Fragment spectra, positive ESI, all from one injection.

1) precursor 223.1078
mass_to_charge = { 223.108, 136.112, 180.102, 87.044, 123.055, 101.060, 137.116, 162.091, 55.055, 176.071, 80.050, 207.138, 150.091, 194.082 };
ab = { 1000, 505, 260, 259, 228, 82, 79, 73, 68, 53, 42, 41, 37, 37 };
ann = ["precursor", "C9H14N+ loss of C2HNO3", "C10H14NO2+ loss of HNCO", "C4H7O2+ loss of C7H8N2O", "C6H7N2O+ loss of C5H8O2", "C5H9O2+ loss of C6H6N2O", "", "C10H12NO+ loss of CH3NO2", "C4H7+ loss of C7H8N2O3", "C10H10NO2+ loss of CH5NO", "C5H6N+ loss of C6H9NO3", "", "C9H12NO+ loss of C2H3NO2", "C10H12NO3+ loss of CH3N"]
Best ion formula, uncertain: C11H15N2O3+. Confidence 0.82. RT = 2.1 min.
Candidates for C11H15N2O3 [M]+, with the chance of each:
30% 5-(3-carbamoylpyridin-1-ium-1-yl)pentanoic acid, NC(=O)c1ccc[n+](CCCCC(=O)O)c1
6% 1-[5-(hydroxymethyl)oxolan-2-yl]pyridin-1-ium-3-carboxamide, NC(=O)c1ccc[n+](C2CCC(CO)O2)c1
64% other

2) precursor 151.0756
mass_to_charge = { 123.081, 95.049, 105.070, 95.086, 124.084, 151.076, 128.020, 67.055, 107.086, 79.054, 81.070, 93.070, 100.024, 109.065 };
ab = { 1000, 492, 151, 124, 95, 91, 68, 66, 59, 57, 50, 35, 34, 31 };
ann = ["C8H11O+ loss of CO", "C6H7O+ loss of C3H4O", "C8H9+ loss of CH2O2", "C7H11+ loss of C2O2", "", "precursor", "", "C5H7+ loss of C4H4O2", "C8H11+ loss of CO2", "C6H7+ loss of C3H4O2", "C6H9+ loss of C3H2O2", "", "", ""]
Ion formula C9H11O2+; adduct and structure open. Confidence 1.00. RT = 2.3 min

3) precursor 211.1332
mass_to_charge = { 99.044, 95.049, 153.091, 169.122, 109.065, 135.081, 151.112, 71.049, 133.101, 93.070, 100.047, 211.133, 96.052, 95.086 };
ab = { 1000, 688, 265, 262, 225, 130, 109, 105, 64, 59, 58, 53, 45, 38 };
ann = ["C5H7O2+ loss of C7H12O", "C6H7O+ loss of C6H12O2", "C9H13O2+ loss of C3H6O", "C10H17O2+ loss of C2H2O", "C7H9O+ loss of C5H10O2", "C9H11O+ loss of C3H8O2", "C10H15O+ loss of C2H4O2", "C4H7O+ loss of C8H12O2", "C10H13+ loss of C2H6O3", "C7H9+ loss of C5H10O3", "", "precursor", "", ""]
Ion formula C12H19O3+; adduct and structure open. Confidence 1.00. RT = 2.3 min

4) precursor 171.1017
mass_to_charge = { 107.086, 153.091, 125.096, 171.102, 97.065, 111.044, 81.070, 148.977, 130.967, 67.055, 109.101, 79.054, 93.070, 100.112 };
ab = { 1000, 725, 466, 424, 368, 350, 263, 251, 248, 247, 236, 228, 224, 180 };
ann = ["C8H11+ loss of CH2O2 + H2O", "C9H13O2+ loss of H2O", "C8H13O+ loss of CH2O2", "precursor", "C6H9O+ loss of C3H6O2", "C6H7O2+ loss of C3H8O", "C6H9+ loss of C3H6O3", "", "", "C5H7+ loss of C4H8O3", "C8H13+ loss of CH2O3", "C6H7+ loss of C3H8O3", "C7H9+ loss of C2H6O3", ""]
Ion formula C9H15O3+; adduct and structure open. Confidence 1.00. RT = 2.1 min

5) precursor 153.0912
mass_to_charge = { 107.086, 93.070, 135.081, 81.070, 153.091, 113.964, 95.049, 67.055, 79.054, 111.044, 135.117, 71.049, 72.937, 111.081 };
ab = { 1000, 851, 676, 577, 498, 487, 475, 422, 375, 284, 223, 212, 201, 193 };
ann = ["C8H11+ loss of CH2O2", "C7H9+ loss of C2H4O2", "C9H11O+ loss of H2O", "C6H9+ loss of C3H4O2", "precursor", "", "C6H7O+ loss of C3H6O", "C5H7+ loss of C4H6O2", "C6H7+ loss of C3H6O2", "C6H7O2+ loss of C3H6", "", "C4H7O+ loss of C5H6O", "", "C7H11O+ loss of C2H2O"]
Ion formula C9H13O2+; adduct and structure open. Confidence 0.99. RT = 2.2 min

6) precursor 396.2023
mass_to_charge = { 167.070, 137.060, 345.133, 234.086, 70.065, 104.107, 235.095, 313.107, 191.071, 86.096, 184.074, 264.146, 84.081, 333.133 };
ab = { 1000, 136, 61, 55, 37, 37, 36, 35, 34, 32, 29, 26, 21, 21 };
ann = ["C9H11O3+", "C8H9O2+", "", "", "", "", "", "", "", "", "", "", "", ""]
Ion C20H30NO7+, likely [M+NH4]+ of C20H26O7; structure open. Confidence 0.93. RT = 2.1 min.
Candidates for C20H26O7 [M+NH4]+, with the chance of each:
8% 4,7,9,9'-Tetrahydroxy-3,3'-dimethoxy-8-O-4'-neolignan, COc1cc(C(O)C(CO)Oc2ccc(CCCO)cc2OC)ccc1O
3% CCOC(c1ccc(O)c(OC)c1)C(CO)c1cc(OC)c(O)c(OC)c1
3% COc1cc(C(OC)C(CO)Oc2ccc(C(C)O)cc2OC)ccc1O (in silico)
86% other

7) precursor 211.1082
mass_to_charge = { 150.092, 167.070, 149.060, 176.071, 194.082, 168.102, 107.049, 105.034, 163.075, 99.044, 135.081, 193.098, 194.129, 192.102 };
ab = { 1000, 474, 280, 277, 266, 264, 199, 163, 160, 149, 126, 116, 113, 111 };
ann = ["C9H12NO+ loss of CH3NO2", "C9H11O3+ loss of CH4N2", "C9H9O2+ loss of CH6N2O", "C10H10NO2+ loss of H2O + NH3", "C10H12NO3+ loss of NH3", "C9H14NO2+ loss of HNCO", "C7H7O+ loss of C3H8N2O2", "C7H5O+ loss of C3H10N2O2", "", "C5H7O2+ loss of C5H8N2O", "C9H11O+ loss of CH4N2O2", "C10H13N2O2+ loss of H2O", "", ""]
Ion formula C10H15N2O3+; adduct and structure open. Confidence 1.00. RT = 2.1 min

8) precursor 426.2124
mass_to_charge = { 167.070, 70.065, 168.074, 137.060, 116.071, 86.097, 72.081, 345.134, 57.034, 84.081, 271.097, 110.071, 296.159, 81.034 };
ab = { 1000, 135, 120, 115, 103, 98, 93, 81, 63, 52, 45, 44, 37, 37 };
ann = ["C9H11O3+", "", "", "C8H9O2+", "", "", "", "C19H21O6+ loss of C2H11NO2", "C3H5O+", "", "", "", "", ""]
Ion C21H32NO8+, likely [M+NH4]+ of C21H28O8; structure open. Confidence 0.94. RT = 2.2 min

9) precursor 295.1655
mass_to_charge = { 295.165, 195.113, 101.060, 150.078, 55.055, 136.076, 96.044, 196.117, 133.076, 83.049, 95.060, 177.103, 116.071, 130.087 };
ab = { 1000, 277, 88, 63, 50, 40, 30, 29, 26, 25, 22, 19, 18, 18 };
ann = ["precursor", "C10H15N2O2+ loss of C5H8O2", "C5H9O2+ loss of C10H14N2O2", "", "C4H7+", "C8H10NO+ loss of C7H13NO3", "C5H6NO+ loss of C10H17NO3", "", "C8H9N2+ loss of C7H14O4", "C5H7O+", "C5H7N2+", "C10H13N2O+ loss of C5H10O3", "C5H10NO2+ loss of C10H13NO2", "C6H12NO2+ loss of C9H11NO2"]
Ion formula C15H23N2O4+; adduct and structure open. Confidence 1.00. RT = 2.1 min

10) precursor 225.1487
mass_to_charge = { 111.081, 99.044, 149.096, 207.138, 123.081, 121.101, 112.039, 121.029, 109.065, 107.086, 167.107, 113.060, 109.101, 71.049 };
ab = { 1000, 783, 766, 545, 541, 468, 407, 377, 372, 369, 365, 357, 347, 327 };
ann = ["C7H11O+ loss of C6H10O2", "C5H7O2+ loss of C8H14O", "C10H13O+ loss of C3H8O2", "C13H19O2+ loss of H2O", "C8H11O+ loss of C5H10O2", "C9H13+ loss of C4H8O3", "", "C7H5O2+ loss of C6H16O", "C7H9O+ loss of C6H12O2", "C8H11+ loss of C5H10O3", "C10H15O2+ loss of C3H6O", "C6H9O2+ loss of C7H12O", "C8H13+ loss of C5H8O3", "C4H7O+ loss of C9H14O2"]
Ion formula C13H21O3+; adduct and structure open. Confidence 1.00. RT = 2.1 min

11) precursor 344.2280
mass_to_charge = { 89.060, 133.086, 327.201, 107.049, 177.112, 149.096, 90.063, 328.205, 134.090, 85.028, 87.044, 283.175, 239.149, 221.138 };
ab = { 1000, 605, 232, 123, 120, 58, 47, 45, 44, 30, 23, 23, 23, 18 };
ann = ["C4H9O2+", "C6H13O3+", "C14H31O8+ loss of NH3", "C7H7O+", "C8H17O4+ loss of C6H17NO4", "C10H13O+ loss of C4H21NO7", "", "", "", "", "", "", "", ""]
heptaethylene glycol, OCCOCCOCCOCCOCCOCCOCCO or a close isomer (C14H30O8, [M+NH4]+). Likely class: Organooxygen compounds. Confidence 0.98. RT = 2.2 min.
Candidates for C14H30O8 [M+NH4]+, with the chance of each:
48% heptaethylene glycol, OCCOCCOCCOCCOCCOCCOCCO
52% other

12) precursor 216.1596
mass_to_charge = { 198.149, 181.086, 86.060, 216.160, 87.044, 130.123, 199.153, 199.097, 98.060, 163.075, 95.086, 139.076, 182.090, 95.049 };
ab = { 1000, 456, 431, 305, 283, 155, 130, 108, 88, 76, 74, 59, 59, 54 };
ann = ["C11H20NO2+ loss of H2O", "", "C4H8NO+ loss of C7H14O2", "precursor", "C4H7O2+ loss of C7H15NO", "C7H16NO+ loss of C4H6O2", "", "", "C5H8NO+ loss of C6H14O2", "", "C7H11+ loss of C4H11NO3", "C8H11O2+ loss of C3H11NO", "", "C6H7O+ loss of C5H15NO2"]
Ion C11H22NO3+, likely [M+H]+ of C11H21NO3; structure open. Confidence 0.95. RT = 2.2 min

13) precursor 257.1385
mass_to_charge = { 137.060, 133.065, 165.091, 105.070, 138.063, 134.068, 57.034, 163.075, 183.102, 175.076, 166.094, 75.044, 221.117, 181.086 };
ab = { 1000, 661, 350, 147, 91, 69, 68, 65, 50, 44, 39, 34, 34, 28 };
ann = ["C8H9O2+ loss of C5H12O3", "C9H9O+ loss of C4H12O4", "C10H13O2+ loss of C3H8O3", "C8H9+ loss of C5H12O5", "", "", "C3H5O+", "C10H11O2+ loss of C3H10O3", "C10H15O3+ loss of C3H6O2", "C11H11O2+ loss of C2H10O3", "", "", "", ""]
Ion formula C13H21O5+; adduct and structure open. Confidence 0.99. RT = 2.2 min

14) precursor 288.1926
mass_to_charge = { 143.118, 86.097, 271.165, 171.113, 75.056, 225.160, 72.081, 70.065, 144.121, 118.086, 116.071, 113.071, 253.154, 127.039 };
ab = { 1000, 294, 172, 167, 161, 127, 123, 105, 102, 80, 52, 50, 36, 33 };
ann = ["C7H15N2O+ loss of C6H11NO3", "C5H12N+", "C13H23N2O4+ loss of NH3", "C8H15N2O2+ loss of C5H11NO2", "C2H7N2O+", "C12H21N2O2+ loss of CH5NO2", "C4H10N+", "C4H8N+", "", "C5H12NO2+ loss of C8H14N2O2", "C5H10NO2+ loss of C8H16N2O2", "C5H9N2O+ loss of C8H17NO3", "", ""]
Ion C13H26N3O4+, likely [M+H]+ of C13H25N3O4; structure open. Confidence 0.96. RT = 2.0 min.
Candidates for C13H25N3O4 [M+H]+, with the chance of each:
10% Gly-Ile-Val, CCC(C)C(NC(=O)CN)C(=O)NC(C(=O)O)C(C)C
90% other

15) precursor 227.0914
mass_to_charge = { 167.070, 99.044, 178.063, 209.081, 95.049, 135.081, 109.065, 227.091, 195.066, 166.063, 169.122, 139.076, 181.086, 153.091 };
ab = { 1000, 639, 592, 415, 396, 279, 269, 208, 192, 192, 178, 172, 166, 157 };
ann = ["C9H11O3+ loss of C2H4O2", "C5H7O2+ loss of C6H8O3", "C10H10O3+•", "C11H13O4+ loss of H2O", "C6H7O+ loss of C5H8O4", "C9H11O+ loss of C2H4O4", "C7H9O+ loss of C4H6O4", "precursor", "C10H11O4+ loss of CH4O", "C9H10O3+•", "", "C8H11O2+ loss of C3H4O3", "C10H13O3+ loss of CH2O2", "C9H13O2+ loss of C2H2O3"]
Ion formula C11H15O5+; adduct and structure open. Confidence 1.00. RT = 2.2 min

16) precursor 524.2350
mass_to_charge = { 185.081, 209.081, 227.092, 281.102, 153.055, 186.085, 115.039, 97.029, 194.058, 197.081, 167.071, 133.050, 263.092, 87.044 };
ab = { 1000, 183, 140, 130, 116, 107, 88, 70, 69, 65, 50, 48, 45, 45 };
ann = ["C9H13O4+", "C11H13O4+", "C11H15O5+", "C14H17O6+", "C8H9O3+", "", "C5H7O3+", "C5H5O2+", "", "C10H13O4+", "C9H11O3+", "C5H9O4+", "C14H15O5+", "C4H7O2+"]
Ion C22H38NO13+, likely [M+NH4]+ of C22H34O13; structure open. Confidence 0.98. RT = 2.2 min

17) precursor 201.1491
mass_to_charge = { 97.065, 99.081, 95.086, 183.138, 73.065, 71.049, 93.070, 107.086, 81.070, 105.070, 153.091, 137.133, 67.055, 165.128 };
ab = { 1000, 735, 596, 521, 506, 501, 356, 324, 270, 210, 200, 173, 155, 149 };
ann = ["C6H9O+ loss of C5H12O2", "C6H11O+ loss of C5H10O2", "C7H11+ loss of C4H10O3", "C11H19O2+ loss of H2O", "C4H9O+ loss of C7H12O2", "C4H7O+ loss of C7H14O2", "C7H9+ loss of C4H12O3", "C8H11+ loss of C3H10O3", "C6H9+ loss of C5H12O3", "C8H9+ loss of C3H12O3", "C9H13O2+ loss of C2H8O", "C10H17+ loss of CH2O2 + H2O", "C5H7+ loss of C6H14O3", "C11H17O+ loss of 2 H2O"]
Ion formula C11H21O3+; adduct and structure open. Confidence 1.00. RT = 2.3 min

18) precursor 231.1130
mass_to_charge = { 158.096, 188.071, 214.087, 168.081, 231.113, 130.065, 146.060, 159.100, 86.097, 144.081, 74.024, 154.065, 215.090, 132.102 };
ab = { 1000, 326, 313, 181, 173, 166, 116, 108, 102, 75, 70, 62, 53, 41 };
ann = ["C11H12N+ loss of C2H3NO2", "C11H10NO2+ loss of C2H5N", "C13H12NO2+ loss of NH3", "C12H10N+ loss of CH5NO2", "precursor", "C9H8N+ indolylmethyl (quinolinium)", "C9H8NO+ loss of C4H7NO", "", "", "C10H10N+ loss of C3H5NO2", "C2H4NO2+ loss of C11H11N", "C11H8N+ loss of C2H7NO2", "", ""]
[M+H]+ of Tetrahydroharman-3-carboxylic acid (C13H14N2O2); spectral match. CC1NC(C(=O)O)Cc2c1[nH]c1ccccc21. Compound class: Alkaloids and derivatives > Harmala alkaloids. RT = 2.1 min

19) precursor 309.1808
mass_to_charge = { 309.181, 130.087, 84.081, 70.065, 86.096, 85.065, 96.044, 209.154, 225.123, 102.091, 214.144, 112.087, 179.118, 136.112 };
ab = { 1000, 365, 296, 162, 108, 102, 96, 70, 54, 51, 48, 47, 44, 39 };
ann = ["precursor", "C6H12NO2+ loss of C10H13NO2", "C5H10N+", "C4H8N+", "C5H12N+", "C5H9O+", "C5H6NO+", "C13H21O2+ loss of C3H4N2O2", "C11H17N2O3+ loss of C5H8O", "C5H12NO+", "C11H20NO3+ loss of C5H5NO", "", "C10H15N2O+ loss of C6H10O3", "C9H14N+ loss of C7H11NO4"]
Best ion formula, uncertain: C16H25N2O4+. Confidence 0.64. RT = 2.0 min

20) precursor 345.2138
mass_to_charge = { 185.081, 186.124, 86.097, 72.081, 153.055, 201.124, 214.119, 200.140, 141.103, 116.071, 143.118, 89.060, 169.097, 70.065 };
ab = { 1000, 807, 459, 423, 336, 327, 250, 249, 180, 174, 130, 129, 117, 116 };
ann = ["C9H13O4+ loss of C6H16N4O", "C8H16N3O2+ loss of C7H13NO3", "C5H12N+", "C4H10N+", "C8H9O3+ loss of C7H20N4O2", "C9H17N2O3+ loss of C6H12N2O2", "C9H16N3O3+ loss of C6H13NO2", "C9H18N3O2+ loss of C6H11NO3", "C7H13N2O+", "C5H10NO2+", "C7H15N2O+", "C4H9O2+", "C8H13N2O2+ loss of C7H16N2O3", "C4H8N+"]
Ion C15H29N4O5+, likely [M+H]+ of C15H28N4O5; structure open. Confidence 0.92. RT = 2.2 min

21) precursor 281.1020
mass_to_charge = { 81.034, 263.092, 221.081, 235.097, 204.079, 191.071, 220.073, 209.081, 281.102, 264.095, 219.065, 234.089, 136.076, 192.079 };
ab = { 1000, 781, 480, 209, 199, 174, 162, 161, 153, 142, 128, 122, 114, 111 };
ann = ["C5H5O+", "C14H15O5+ loss of H2O", "C12H13O4+ loss of C2H4O2", "C13H15O4+ loss of CH2O2", "C12H12O3+•", "C11H11O3+ loss of C3H6O3", "C12H12O4+•", "C11H13O4+ loss of C3H4O2", "precursor", "", "C12H11O4+ loss of C2H6O2", "C13H14O4+•", "", "C11H12O3+•"]
Ion formula C14H17O6+; adduct and structure open. Confidence 0.99. RT = 2.2 min

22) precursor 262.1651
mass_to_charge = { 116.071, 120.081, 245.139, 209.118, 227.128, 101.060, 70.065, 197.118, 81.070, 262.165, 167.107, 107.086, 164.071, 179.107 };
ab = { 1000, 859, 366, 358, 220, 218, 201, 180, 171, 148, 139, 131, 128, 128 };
ann = ["", "", "C12H21O5+ loss of NH3", "C12H17O3+ loss of 2 H2O + NH3", "C12H19O4+ loss of H2O + NH3", "C5H9O2+ loss of C7H15NO3", "", "C11H17O3+ loss of CH7NO2", "C6H9+ loss of C6H15NO5", "precursor", "C10H15O2+ loss of C2H9NO3", "C8H11+ loss of C4H13NO5", "C9H10NO2+ loss of C3H14O3", "C11H15O2+ loss of CH9NO3"]
Ion formula C12H24NO5+; adduct and structure open. Confidence 1.00. RT = 2.2 min

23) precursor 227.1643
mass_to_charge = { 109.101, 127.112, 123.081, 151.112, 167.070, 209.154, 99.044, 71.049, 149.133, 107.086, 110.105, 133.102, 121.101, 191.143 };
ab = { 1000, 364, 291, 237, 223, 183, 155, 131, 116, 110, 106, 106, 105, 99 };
ann = ["C8H13+ loss of C5H10O3", "C8H15O+ loss of C5H8O2", "C8H11O+ loss of C5H12O2", "C10H15O+ loss of C3H8O2", "", "C13H21O2+ loss of H2O", "C5H7O2+ loss of C8H16O", "C4H7O+ loss of C9H16O2", "C11H17+ loss of C2H6O3", "C8H11+ loss of C5H12O3", "", "C10H13+ loss of C3H10O3", "C9H13+ loss of C4H10O3", "C13H19O+ loss of 2 H2O"]
Ion C13H23O3+, likely [M+H]+ of C13H22O3; structure open. Confidence 0.88. RT = 2.0 min.
Candidates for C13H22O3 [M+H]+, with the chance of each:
19% 6,6-dimethyl-2,5,10-undecanetrione, CC(=O)CCCC(C)(C)C(=O)CCC(C)=O
81% other

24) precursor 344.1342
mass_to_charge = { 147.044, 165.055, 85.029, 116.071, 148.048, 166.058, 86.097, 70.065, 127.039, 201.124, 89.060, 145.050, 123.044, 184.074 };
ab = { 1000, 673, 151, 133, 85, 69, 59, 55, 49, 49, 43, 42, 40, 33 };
ann = ["C9H7O2+ loss of C6H15NO6", "C9H9O3+ loss of C6H13NO5", "C4H5O2+", "", "", "", "", "", "C6H7O3+", "", "C4H9O2+", "C6H9O4+ loss of C9H13NO4", "C7H7O2+", ""]
Ion formula C15H22NO8+; adduct and structure open. Confidence 1.00. RT = 2.1 min

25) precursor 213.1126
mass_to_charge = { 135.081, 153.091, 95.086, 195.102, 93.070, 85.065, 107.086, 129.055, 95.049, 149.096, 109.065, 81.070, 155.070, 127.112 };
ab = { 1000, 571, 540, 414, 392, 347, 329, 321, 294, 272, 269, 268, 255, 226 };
ann = ["C9H11O+ loss of C2H6O3", "C9H13O2+ loss of C2H4O2", "C7H11+ loss of C4H6O4", "C11H15O3+ loss of H2O", "C7H9+ loss of C4H8O4", "C5H9O+ loss of C6H8O3", "C8H11+ loss of C3H6O4", "C6H9O3+ loss of C5H8O", "C6H7O+ loss of C5H10O3", "C10H13O+ loss of CH2O2 + H2O", "C7H9O+ loss of C4H8O3", "C6H9+ loss of C5H8O4", "C8H11O3+ loss of C3H6O", "C8H15O+ loss of C3H2O3"]
Precursor ion composition C11H17O4+; no structure assigned. RT = 2.0 min

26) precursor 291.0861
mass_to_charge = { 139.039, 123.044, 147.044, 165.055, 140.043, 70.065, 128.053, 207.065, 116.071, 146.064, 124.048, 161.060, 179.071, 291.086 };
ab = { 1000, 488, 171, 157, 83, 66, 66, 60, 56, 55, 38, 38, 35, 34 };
ann = ["C7H7O3+ loss of C8H8O3", "C7H7O2+ loss of C8H8O4", "C9H7O2+ loss of C6H8O4", "C9H9O3+ loss of C6H6O3", "", "", "", "C11H11O4+ loss of C4H4O2", "", "", "", "C10H9O2+ loss of C5H6O4", "C10H11O3+ loss of C5H4O3", "precursor"]
Level 3: C15H14O6 | [M+H]+ | epicatechin or isomer | Oc1cc(O)c2c(c1)OC(c1ccc(O)c(O)c1)C(O)C2 Alternative with the same formula: 3`,4,4`,5,7-Pentahydroxyflavan (Oc1cc(O)c2c(c1)OC(c1ccc(O)c(O)c1)CC2O). Class: Flavonoids. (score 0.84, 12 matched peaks). RT = 2.0 min

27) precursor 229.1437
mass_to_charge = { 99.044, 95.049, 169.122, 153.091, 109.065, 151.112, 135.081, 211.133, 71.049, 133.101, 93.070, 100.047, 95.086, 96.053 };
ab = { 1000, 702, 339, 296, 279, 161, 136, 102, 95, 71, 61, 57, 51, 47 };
ann = ["C5H7O2+ loss of C7H14O2", "C6H7O+ loss of C6H14O3", "C10H17O2+ loss of C2H4O2", "C9H13O2+ loss of C3H8O2", "C7H9O+ loss of C5H12O3", "C10H15O+ loss of C2H6O3", "C9H11O+ loss of C3H10O3", "C12H19O3+ loss of H2O", "C4H7O+ loss of C8H14O3", "C10H13+ loss of C2H8O4", "C7H9+ loss of C5H12O4", "", "C7H11+ loss of C5H10O4", ""]
Ion C12H21O4+, likely [M+H]+ of C12H20O4; structure open. Confidence 0.96. RT = 2.3 min

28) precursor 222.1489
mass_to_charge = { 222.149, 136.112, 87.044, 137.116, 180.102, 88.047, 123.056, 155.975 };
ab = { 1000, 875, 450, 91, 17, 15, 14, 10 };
ann = ["precursor", "C9H14N+ loss of C4H6O2", "C4H7O2+ loss of C9H13N", "", "", "", "", ""]
Ion formula C13H20NO2+; adduct and structure open. Confidence 0.91. RT = 2.1 min

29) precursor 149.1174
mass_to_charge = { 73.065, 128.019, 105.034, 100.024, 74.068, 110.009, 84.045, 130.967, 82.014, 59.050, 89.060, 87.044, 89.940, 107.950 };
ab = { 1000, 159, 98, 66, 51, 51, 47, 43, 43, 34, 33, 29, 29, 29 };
ann = ["C4H9O+ loss of C3H8O2", "", "", "", "", "", "", "", "", "", "", "", "", ""]
Ion C7H17O3+, likely [M+H]+ of C7H16O3; structure open. Confidence 0.96. RT = 1.9 min

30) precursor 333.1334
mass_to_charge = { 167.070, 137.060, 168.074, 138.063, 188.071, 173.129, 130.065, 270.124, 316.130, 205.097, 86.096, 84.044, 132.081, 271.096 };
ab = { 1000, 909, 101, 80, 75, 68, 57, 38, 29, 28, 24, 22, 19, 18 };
ann = ["C9H11O3+ loss of C9H10O3", "C8H9O2+ loss of C10H12O4", "", "", "", "", "", "", "", "", "", "", "", ""]
Ion formula C18H21O6+; adduct and structure open. Confidence 1.00. RT = 2.1 min

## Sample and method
Organism: Homo sapiens
Instrument: Q Exactive
Study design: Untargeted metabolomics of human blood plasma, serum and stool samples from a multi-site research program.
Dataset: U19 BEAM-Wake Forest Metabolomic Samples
Tags: Serum, Plasma, Fecal
